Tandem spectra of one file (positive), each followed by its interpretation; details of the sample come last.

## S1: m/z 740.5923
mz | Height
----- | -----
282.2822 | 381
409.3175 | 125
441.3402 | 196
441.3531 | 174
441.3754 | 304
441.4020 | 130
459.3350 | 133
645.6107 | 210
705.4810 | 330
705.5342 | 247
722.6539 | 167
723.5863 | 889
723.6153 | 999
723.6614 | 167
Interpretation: Unknown. Elutes at 9.0 min.

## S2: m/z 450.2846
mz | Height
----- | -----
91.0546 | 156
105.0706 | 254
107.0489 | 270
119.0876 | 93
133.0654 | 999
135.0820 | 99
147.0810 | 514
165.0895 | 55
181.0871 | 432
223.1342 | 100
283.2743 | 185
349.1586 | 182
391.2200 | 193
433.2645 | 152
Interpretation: Likely formula C25H36O6 ([M+NH4]+, ion C25H40NO6+). Class: Benzene and substituted derivatives. Confidence 0.97. Elutes at 9.1 min.
Peak assignments: 91.0546: C7H7+ | 105.0706: C8H9+ | 107.0489: C7H7O+ | 133.0654: C9H9O+ | 135.0820: C9H11O+ | 147.0810: C10H11O+ | 165.0895: C10H13O2+ | 181.0871: C10H13O3+ | 223.1342: C13H19O3+

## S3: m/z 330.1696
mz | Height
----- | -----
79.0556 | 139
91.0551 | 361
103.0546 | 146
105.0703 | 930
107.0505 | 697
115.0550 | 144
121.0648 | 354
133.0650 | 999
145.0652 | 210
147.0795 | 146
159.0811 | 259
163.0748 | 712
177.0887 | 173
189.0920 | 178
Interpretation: [M+NH4]+ of C19H20O4. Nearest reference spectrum 2,2`-{Methylenebis[(4,1-phenylene)oxymethylene]}bis(oxirane), c1cc(Cc2ccc(OCC3CO3)cc2)ccc1OCC1CO1; the fit is partial, so an isomer is as likely. Elutes at 9.1 min.
Peak assignments: 79.0556: C6H7+ | 91.0551: C7H7+ | 103.0546: C8H7+ | 107.0505: C7H7O+ | 115.0550: C9H7+ | 121.0648: C8H9O+ | 133.0650: C9H9O+ (C10H15NO3 lost) | 145.0652: C10H9O+ (C9H15NO3 lost) | 147.0795: C10H11O+ (C9H13NO3 lost) | 159.0811: C11H11O+ (C8H13NO3 lost) | 163.0748: C10H11O2+ (C9H13NO2 lost) | 189.0920: C12H13O2+ (C7H11NO2 lost)

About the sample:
Source given for the study: unidentified soil organisms
MS platform: TripleTOF 5600
Study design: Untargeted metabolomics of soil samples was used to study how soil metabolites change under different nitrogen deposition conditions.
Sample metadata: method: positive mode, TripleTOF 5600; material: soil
Study: Nitrogen deposition soil samples
